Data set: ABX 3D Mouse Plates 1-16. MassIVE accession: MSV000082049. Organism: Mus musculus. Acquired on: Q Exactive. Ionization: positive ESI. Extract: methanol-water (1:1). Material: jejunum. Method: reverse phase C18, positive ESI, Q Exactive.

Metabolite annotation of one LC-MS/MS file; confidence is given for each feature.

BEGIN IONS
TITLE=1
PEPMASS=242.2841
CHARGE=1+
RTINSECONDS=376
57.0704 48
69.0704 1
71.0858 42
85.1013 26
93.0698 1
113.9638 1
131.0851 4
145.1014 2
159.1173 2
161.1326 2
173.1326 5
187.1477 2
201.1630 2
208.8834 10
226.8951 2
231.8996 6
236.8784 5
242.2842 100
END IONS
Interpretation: Ion formula C16H36N+; adduct and structure open. Likely class: Organonitrogen compounds.
Peak formulas, by exact mass: 242.2842 = precursor | 85.1013 = C6H13+ | 71.0858 = C5H11+ | 57.0704 = C4H9+

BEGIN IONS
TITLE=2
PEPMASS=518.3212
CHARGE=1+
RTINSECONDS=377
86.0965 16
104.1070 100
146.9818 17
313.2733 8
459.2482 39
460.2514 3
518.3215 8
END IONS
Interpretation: Lipid LPC 16:0 (C24H50NO7P, [M+Na]+), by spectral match. Belongs to lysophosphatidylcholine.
Peak formulas, by exact mass: 518.3215 = precursor | 459.2482 = C21H41NaO7P+ | 313.2733 = C19H37O3+ | 146.9818 = C2H5NaO4P+ | 104.1070 = C5H14NO+ | 86.0965 = C5H12N+

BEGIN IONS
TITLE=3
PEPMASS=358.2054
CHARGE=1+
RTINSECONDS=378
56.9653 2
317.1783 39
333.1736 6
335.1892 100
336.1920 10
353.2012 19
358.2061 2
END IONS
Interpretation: Unassigned.

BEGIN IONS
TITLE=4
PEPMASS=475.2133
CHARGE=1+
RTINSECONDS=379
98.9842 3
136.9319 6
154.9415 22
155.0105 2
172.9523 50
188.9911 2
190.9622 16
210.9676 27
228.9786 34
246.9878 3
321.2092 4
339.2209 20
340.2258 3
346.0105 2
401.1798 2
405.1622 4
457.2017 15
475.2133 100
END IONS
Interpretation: No annotation.

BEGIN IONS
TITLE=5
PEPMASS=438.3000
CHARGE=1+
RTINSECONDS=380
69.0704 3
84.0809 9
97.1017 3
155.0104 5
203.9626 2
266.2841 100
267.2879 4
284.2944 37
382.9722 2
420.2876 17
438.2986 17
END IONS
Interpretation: Lipid LPE O-16:1 (C21H44NO6P, [M+H]+); chains and positions are not fixed.
Peak formulas, by exact mass: 438.2986 = precursor | 420.2876 = C21H43NO5P+ | 284.2944 = C18H38NO+ | 266.2841 = C18H36N+ | 155.0104 = C3H8O5P+ | 84.0809 = C5H10N+

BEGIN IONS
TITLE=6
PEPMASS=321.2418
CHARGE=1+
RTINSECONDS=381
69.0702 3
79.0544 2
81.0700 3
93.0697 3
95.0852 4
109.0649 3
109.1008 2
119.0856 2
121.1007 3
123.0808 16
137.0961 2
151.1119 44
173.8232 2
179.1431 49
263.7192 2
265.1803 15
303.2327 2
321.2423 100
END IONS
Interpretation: Ion formula C20H33O3+; adduct and structure open.
Peak formulas, by exact mass: 321.2423 = precursor | 303.2327 = C20H31O2+ | 265.1803 = C16H25O3+ | 179.1431 = C12H19O+ | 151.1119 = C10H15O+ | 123.0808 = C8H11O+ | 121.1007 = C9H13+ | 109.1008 = C8H13+ | 109.0649 = C7H9O+ | 95.0852 = C7H11+ | 93.0697 = C7H9+ | 81.0700 = C6H9+ | 69.0702 = C5H9+

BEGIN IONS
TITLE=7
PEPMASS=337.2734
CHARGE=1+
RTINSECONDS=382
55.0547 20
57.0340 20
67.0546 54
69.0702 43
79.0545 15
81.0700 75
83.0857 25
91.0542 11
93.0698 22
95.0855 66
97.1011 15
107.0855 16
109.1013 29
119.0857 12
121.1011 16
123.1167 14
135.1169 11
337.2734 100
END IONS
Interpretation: Ion formula C21H37O3+; adduct and structure open.
Peak formulas, by exact mass: 337.2734 = precursor | 135.1169 = C10H15+ | 123.1167 = C9H15+ | 121.1011 = C9H13+ | 119.0857 = C9H11+ | 109.1013 = C8H13+ | 107.0855 = C8H11+ | 97.1011 = C7H13+ | 95.0855 = C7H11+ | 93.0698 = C7H9+ | 91.0542 = C7H7+ | 83.0857 = C6H11+ | 81.0700 = C6H9+ | 79.0545 = C6H7+ | 69.0702 = C5H9+ | 67.0546 = C5H7+ | 57.0340 = C3H5O+ | 55.0547 = C4H7+

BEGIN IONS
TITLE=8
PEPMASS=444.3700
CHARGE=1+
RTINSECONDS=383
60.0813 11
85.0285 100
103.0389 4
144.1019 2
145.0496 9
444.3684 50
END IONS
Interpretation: Level 3: CAR 18:0;O | C25H49NO5 | [M+H]+.
Peak formulas, by exact mass: 444.3684 = precursor | 145.0496 = C6H9O4+ | 103.0389 = C4H7O3+ | 85.0285 = C4H5O2+ | 60.0813 = C3H10N+

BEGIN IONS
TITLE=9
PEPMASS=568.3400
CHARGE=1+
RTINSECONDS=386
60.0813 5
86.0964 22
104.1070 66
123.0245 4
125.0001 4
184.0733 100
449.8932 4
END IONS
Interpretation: Lipid: LPC 22:6 (C30H50NO7P, [M+H]+).
Peak formulas, by exact mass: 184.0733 = C5H15NO4P+ | 125.0001 = C2H6O4P+ | 104.1070 = C5H14NO+ | 86.0964 = C5H12N+ | 60.0813 = C3H10N+

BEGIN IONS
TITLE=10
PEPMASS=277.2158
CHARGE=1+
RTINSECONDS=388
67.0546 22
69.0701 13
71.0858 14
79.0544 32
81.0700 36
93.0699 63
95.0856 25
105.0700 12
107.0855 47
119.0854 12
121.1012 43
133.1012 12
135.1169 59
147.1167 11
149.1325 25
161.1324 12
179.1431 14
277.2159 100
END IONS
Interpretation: Ion formula C18H29O2+; adduct and structure open.
Peak formulas, by exact mass: 277.2159 = precursor | 179.1431 = C12H19O+ | 161.1324 = C12H17+ | 149.1325 = C11H17+ | 147.1167 = C11H15+ | 135.1169 = C10H15+ | 133.1012 = C10H13+ | 121.1012 = C9H13+ | 119.0854 = C9H11+ | 107.0855 = C8H11+ | 105.0700 = C8H9+ | 95.0856 = C7H11+ | 93.0699 = C7H9+ | 81.0700 = C6H9+ | 79.0544 = C6H7+ | 71.0858 = C5H11+ | 69.0701 = C5H9+ | 67.0546 = C5H7+

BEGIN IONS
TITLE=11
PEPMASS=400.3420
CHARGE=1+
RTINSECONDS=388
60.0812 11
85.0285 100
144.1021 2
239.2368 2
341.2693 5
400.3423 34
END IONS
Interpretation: Ion formula C23H46NO4+; adduct and structure open. Likely class: Fatty Acyls.
Peak formulas, by exact mass: 400.3423 = precursor | 341.2693 = C20H37O4+ | 85.0285 = C4H5O2+ | 60.0812 = C3H10N+

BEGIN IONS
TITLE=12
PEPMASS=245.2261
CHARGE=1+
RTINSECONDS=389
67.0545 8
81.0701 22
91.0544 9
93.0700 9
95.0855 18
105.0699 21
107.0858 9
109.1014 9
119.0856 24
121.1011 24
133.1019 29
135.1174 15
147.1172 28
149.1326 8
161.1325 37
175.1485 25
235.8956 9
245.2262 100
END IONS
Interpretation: Ion formula C18H29+; adduct and structure open.
Possible structures for C18H30O [M+H-H2O]+ (probability): octadeca-7,9,12,15-tetraen-6-ol, CCC=CCC=CCC=CC=CC(O)CCCCC, p=0.44 | octadeca-3,6,10,12-tetraen-9-ol, CCC=CCC=CCC(O)C=CC=CCCCCC, p=0.06 | octadeca-4,6,9,12-tetraen-3-ol, CCCCCC=CCC=CCC=CC=CC(O)CC, p=0.04 | none of these, p=0.46
Peak formulas, by exact mass: 245.2262 = precursor | 175.1485 = C13H19+ | 161.1325 = C12H17+ | 149.1326 = C11H17+ | 147.1172 = C11H15+ | 135.1174 = C10H15+ | 133.1019 = C10H13+ | 121.1011 = C9H13+ | 119.0856 = C9H11+ | 109.1014 = C8H13+ | 107.0858 = C8H11+ | 105.0699 = C8H9+ | 95.0855 = C7H11+ | 93.0700 = C7H9+ | 91.0544 = C7H7+ | 81.0701 = C6H9+ | 67.0545 = C5H7+

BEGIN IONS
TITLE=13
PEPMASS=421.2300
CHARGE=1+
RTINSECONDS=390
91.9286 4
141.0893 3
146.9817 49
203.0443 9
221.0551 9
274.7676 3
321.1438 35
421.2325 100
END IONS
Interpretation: Ion C18H39NaO7P+, likely [M+Na]+ of C18H39O7P; structure open. Likely class: Organic phosphoric acids and derivatives.
Possible structures for C18H39O7P [M+Na]+ (probability): Tri(butoxyethyl)phosphate, CCCCOCCOP(=O)(OCCOCCCC)OCCOCCCC, p=0.17 | none of these, p=0.83
Peak formulas, by exact mass: 421.2325 = precursor | 321.1438 = C12H27NaO6P+ | 221.0551 = C6H15NaO5P+ | 203.0443 = C6H13NaO4P+ | 146.9817 = C2H5NaO4P+ | 141.0893 = C6H14NaO2+

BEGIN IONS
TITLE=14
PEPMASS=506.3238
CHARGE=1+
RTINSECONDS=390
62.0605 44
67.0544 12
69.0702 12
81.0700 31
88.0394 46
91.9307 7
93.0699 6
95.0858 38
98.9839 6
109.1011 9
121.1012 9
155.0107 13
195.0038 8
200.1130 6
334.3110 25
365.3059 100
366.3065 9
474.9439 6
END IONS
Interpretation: Fragments are those of a lysophosphatidylethanolamine. Mass fits LPE 20:2, C25H48NO7P, as [M+H]+.
Peak formulas, by exact mass: 365.3059 = C23H41O3+ | 334.3110 = C22H40NO+ | 155.0107 = C3H8O5P+ | 121.1012 = C9H13+ | 109.1011 = C8H13+ | 98.9839 = H4O4P+ | 95.0858 = C7H11+ | 93.0699 = C7H9+ | 88.0394 = C3H6NO2+ | 81.0700 = C6H9+ | 69.0702 = C5H9+ | 67.0544 = C5H7+ | 62.0605 = C2H8NO+

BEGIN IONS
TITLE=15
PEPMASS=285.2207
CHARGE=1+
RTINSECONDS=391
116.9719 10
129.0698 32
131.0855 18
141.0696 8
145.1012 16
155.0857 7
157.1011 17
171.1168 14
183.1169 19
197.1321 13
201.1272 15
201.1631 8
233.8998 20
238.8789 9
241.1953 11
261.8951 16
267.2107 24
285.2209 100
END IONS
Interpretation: Ion formula C20H29O+; adduct and structure open.
Peak formulas, by exact mass: 285.2209 = precursor | 267.2107 = C20H27+ | 241.1953 = C18H25+ | 201.1631 = C15H21+ | 201.1272 = C14H17O+ | 197.1321 = C15H17+ | 183.1169 = C14H15+ | 171.1168 = C13H15+ | 157.1011 = C12H13+ | 155.0857 = C12H11+ | 145.1012 = C11H13+ | 141.0696 = C11H9+ | 131.0855 = C10H11+ | 129.0698 = C10H9+

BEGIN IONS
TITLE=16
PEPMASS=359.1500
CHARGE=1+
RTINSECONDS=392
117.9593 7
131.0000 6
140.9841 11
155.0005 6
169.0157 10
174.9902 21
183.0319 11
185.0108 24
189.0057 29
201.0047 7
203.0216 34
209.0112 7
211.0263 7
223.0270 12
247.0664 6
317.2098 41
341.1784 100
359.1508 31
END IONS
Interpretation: Unassigned.

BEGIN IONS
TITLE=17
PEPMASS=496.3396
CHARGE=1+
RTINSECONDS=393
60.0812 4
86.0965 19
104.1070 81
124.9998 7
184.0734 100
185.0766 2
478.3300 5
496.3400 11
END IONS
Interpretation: [M+H]+ of LPC 16:0, C24H50NO7P (rule-based lipid annotation). Branching and the place of the chain on the backbone are not determined.
Peak formulas, by exact mass: 496.3400 = precursor | 478.3300 = C24H49NO6P+ | 184.0734 = C5H15NO4P+ | 124.9998 = C2H6O4P+ | 104.1070 = C5H14NO+ | 86.0965 = C5H12N+ | 60.0812 = C3H10N+

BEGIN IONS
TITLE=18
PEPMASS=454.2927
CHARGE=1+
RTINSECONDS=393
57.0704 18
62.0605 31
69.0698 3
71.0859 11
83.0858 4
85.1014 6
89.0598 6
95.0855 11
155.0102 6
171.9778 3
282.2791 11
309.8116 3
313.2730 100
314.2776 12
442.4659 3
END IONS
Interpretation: Level 3: LPE 16:0 | C21H44NO7P | [M+H]+.
Peak formulas, by exact mass: 313.2730 = C19H37O3+ | 282.2791 = C18H36NO+ | 155.0102 = C3H8O5P+ | 95.0855 = C7H11+ | 89.0598 = C4H9O2+ | 85.1014 = C6H13+ | 83.0858 = C6H11+ | 71.0859 = C5H11+ | 62.0605 = C2H8NO+ | 57.0704 = C4H9+

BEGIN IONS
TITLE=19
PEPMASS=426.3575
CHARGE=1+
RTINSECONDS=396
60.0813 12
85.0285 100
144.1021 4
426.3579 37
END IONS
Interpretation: Ion formula C25H48NO4+; adduct and structure open. Likely class: Fatty Acyls.
Peak formulas, by exact mass: 426.3579 = precursor | 144.1021 = C7H14NO2+ | 85.0285 = C4H5O2+ | 60.0813 = C3H10N+

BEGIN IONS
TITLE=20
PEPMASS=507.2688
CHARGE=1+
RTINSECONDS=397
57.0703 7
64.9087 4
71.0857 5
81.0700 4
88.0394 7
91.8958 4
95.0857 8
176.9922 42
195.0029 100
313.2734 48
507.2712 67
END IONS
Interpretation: Lipid LPG 16:0 (C22H45O9P, [M+Na]+); chains and positions are not fixed.
Peak formulas, by exact mass: 507.2712 = precursor | 313.2734 = C19H37O3+ | 195.0029 = C3H9NaO6P+ | 176.9922 = C3H7NaO5P+ | 95.0857 = C7H11+ | 71.0857 = C5H11+ | 57.0703 = C4H9+

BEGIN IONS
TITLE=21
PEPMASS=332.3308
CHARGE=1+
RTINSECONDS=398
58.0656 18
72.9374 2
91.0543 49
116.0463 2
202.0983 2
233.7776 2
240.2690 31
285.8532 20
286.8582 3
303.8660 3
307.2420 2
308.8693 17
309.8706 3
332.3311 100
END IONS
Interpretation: Benzyl-dimethyl-tetradecylammonium, CCCCCCCCCCCCCC[N+](C)(C)Cc1ccccc1 or a close isomer (C23H42N, [M]+). Likely class: Benzene and substituted derivatives.
Possible structures for C23H42N [M]+ (probability): Benzyl-dimethyl-tetradecylammonium, CCCCCCCCCCCCCC[N+](C)(C)Cc1ccccc1, p=0.98 | none of these, p=0.02
Peak formulas, by exact mass: 332.3311 = precursor | 240.2690 = C16H34N+ | 91.0543 = C7H7+ | 58.0656 = C3H8N+

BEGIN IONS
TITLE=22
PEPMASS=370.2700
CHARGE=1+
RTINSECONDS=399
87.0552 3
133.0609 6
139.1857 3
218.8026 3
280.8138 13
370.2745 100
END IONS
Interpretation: No annotation.

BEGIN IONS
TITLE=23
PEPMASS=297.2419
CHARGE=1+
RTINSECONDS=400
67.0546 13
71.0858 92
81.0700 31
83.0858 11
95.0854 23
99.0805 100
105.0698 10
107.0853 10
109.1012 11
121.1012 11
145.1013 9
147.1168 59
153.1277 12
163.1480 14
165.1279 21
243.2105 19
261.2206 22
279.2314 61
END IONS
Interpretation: Ion formula C18H33O3+; adduct and structure open.
Peak formulas, by exact mass: 279.2314 = C18H31O2+ | 261.2206 = C18H29O+ | 243.2105 = C18H27+ | 165.1279 = C11H17O+ | 163.1480 = C12H19+ | 153.1277 = C10H17O+ | 147.1168 = C11H15+ | 145.1013 = C11H13+ | 121.1012 = C9H13+ | 109.1012 = C8H13+ | 107.0853 = C8H11+ | 105.0698 = C8H9+ | 99.0805 = C6H11O+ | 95.0854 = C7H11+ | 83.0858 = C6H11+ | 81.0700 = C6H9+ | 71.0858 = C5H11+ | 67.0546 = C5H7+

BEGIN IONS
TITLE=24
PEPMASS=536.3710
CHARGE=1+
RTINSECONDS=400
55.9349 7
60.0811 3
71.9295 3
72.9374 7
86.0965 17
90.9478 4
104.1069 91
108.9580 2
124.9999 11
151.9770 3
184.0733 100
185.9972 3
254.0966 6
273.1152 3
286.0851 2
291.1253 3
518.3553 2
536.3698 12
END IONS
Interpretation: Lipid: LPC 19:1 (C27H54NO7P, [M+H]+). The chain is known only by its carbons and double bonds.
Peak formulas, by exact mass: 536.3698 = precursor | 184.0733 = C5H15NO4P+ | 124.9999 = C2H6O4P+ | 104.1069 = C5H14NO+ | 86.0965 = C5H12N+

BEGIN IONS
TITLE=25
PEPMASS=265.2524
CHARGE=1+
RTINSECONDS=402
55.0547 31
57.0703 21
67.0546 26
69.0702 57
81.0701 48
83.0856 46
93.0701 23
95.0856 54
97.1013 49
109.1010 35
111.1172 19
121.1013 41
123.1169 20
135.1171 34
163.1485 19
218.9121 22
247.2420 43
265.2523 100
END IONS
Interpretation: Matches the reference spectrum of FA 18:1: C18H34O2, ion [M+H-H2O]+. (fatty acid).
Peak formulas, by exact mass: 265.2523 = precursor | 247.2420 = C18H31+ | 163.1485 = C12H19+ | 135.1171 = C10H15+ | 123.1169 = C9H15+ | 121.1013 = C9H13+ | 111.1172 = C8H15+ | 109.1010 = C8H13+ | 97.1013 = C7H13+ | 95.0856 = C7H11+ | 93.0701 = C7H9+ | 83.0856 = C6H11+ | 81.0701 = C6H9+ | 69.0702 = C5H9+ | 67.0546 = C5H7+ | 57.0703 = C4H9+ | 55.0547 = C4H7+

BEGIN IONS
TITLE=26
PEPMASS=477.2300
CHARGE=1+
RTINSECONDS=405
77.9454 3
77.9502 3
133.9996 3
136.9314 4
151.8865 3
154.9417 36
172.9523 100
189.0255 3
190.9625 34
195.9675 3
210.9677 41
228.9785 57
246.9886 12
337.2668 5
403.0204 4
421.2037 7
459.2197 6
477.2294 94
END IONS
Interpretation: Unknown.

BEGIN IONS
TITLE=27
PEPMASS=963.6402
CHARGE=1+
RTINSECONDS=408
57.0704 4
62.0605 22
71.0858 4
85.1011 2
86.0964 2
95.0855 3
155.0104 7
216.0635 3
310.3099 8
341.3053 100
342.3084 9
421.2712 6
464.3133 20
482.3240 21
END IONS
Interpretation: Ion formula C46H97N2O14P2+; adduct and structure open. Likely class: Glycerophospholipids.
Peak formulas, by exact mass: 482.3240 = C23H49NO7P+ | 464.3133 = C23H47NO6P+ | 341.3053 = C21H41O3+ | 310.3099 = C20H40NO+ | 155.0104 = C3H8O5P+ | 62.0605 = C2H8NO+ | 57.0704 = C4H9+

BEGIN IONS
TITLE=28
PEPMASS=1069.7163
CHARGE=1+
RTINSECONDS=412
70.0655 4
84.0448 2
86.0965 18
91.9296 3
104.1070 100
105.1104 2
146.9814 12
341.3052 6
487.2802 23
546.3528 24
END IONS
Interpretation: Ion formula C52H108N2NaO14P2+; adduct and structure open. Likely class: Glycerophospholipids.
Peak formulas, by exact mass: 146.9814 = C2H5NaO4P+ | 104.1070 = C5H14NO+ | 86.0965 = C5H12N+

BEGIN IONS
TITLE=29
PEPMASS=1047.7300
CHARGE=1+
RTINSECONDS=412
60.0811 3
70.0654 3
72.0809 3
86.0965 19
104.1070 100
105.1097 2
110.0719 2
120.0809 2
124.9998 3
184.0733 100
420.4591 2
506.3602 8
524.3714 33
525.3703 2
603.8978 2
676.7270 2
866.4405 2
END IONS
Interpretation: Ion formula C52H109N2O14P2+; adduct and structure open. Likely class: Glycerophospholipids.
Peak formulas, by exact mass: 506.3602 = C26H53NO6P+ | 184.0733 = C5H15NO4P+ | 104.1070 = C5H14NO+ | 86.0965 = C5H12N+
